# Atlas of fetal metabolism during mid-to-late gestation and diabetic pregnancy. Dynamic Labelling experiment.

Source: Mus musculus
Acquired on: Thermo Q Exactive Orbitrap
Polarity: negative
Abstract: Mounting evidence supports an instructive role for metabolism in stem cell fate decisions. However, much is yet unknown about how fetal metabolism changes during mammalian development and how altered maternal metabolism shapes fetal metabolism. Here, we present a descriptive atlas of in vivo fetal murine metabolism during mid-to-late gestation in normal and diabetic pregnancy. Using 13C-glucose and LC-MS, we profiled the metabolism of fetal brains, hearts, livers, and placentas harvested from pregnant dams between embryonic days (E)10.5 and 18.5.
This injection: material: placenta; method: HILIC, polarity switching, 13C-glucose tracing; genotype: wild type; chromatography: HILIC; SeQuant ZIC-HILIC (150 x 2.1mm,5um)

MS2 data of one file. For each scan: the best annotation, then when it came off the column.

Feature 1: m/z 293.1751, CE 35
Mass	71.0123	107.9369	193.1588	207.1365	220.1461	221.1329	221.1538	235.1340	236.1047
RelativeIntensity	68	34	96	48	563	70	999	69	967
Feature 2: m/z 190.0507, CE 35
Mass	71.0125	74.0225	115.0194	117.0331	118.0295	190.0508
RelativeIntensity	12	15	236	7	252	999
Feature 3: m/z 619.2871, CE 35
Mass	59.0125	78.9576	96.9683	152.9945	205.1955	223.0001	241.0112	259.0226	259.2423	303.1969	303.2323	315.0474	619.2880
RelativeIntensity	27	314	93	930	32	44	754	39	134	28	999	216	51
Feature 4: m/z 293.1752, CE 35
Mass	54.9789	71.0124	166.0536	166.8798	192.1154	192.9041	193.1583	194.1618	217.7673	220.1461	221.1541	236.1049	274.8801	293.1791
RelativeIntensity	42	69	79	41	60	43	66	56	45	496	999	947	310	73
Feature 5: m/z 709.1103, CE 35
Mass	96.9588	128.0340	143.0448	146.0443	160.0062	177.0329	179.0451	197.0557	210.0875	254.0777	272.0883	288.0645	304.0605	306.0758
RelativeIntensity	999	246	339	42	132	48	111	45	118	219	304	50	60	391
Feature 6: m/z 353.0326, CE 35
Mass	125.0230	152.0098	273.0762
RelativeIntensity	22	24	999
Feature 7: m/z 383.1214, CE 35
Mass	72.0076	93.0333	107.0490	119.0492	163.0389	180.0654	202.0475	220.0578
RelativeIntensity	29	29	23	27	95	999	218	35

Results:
1 (293.1751): The ion is C17H25O4-. Observed at 0.8 min.
Assigned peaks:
- 193.1588 C13H21O-
- 220.1461 C14H20O2-•
- 221.1329 C17H17-
- 221.1538 C14H21O2-
- 235.1340 C14H19O3-
- 236.1047 C13H16O4-•
2 (190.0507): Likely formula C10H9NO3 ([M-H]-, ion C10H8NO3-). Observed at 4.2 min.
Assigned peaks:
- 118.0295 C7H4NO-
- 190.0508 C10H8NO3- precursor
3 (619.2871): LPI 20:4, C29H49O12P, [M-H]-; lysophosphatidylinositol by its class-specific fragments. Observed at 1.9 min.
Assigned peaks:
- 223.0001 C6H8O7P-
- 241.0112 C6H10O8P-
- 259.2423 C19H31-
- 303.2323 C20H31O2-
- 315.0474 C9H16O10P-
- 619.2880 C29H48O12P- precursor
4 (293.1752): 6-Gingerol, C17H26O4, [M-H]-, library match (level 2). SMILES CCCCCC(O)CC(=O)CCc1ccc(O)c(OC)c1. Observed at 23.4 min.
Assigned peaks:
- 220.1461 C14H20O2-•
- 221.1541 C14H21O2-
- 236.1049 C13H16O4-•
- 293.1791 C17H25O4- precursor
5 (709.1103): Best formula C38H23FN6O4S2 as [M-H]-; not identified further. Observed at 10.5 min.
Assigned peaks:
- 96.9588 CH2FS2-
6 (353.0326): Likely formula C15H14O8S ([M-H]-, ion C15H13O8S-). Observed at 3.7 min.
Possible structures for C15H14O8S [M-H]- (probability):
- 11% CC(C(=O)c1c(O)cc(O)cc1O)c1ccc(OS(=O)(=O)O)cc1
- 3% Dihydronaringenin-O-sulphate, O=C(CCc1ccc(OS(=O)(=O)O)cc1)c1c(O)cc(O)cc1O
- 86% not listed
Assigned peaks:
- 273.0762 C15H13O5-
7 (383.1214): Putatively Tyrosine (C9H11NO3, [2M+Na-2H]-): NC(Cc1ccc(O)cc1)C(=O)O Regioisomers cannot be ruled out by MS2. Observed at 6.0 min.
Assigned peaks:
- 202.0475 C9H9NNaO3-
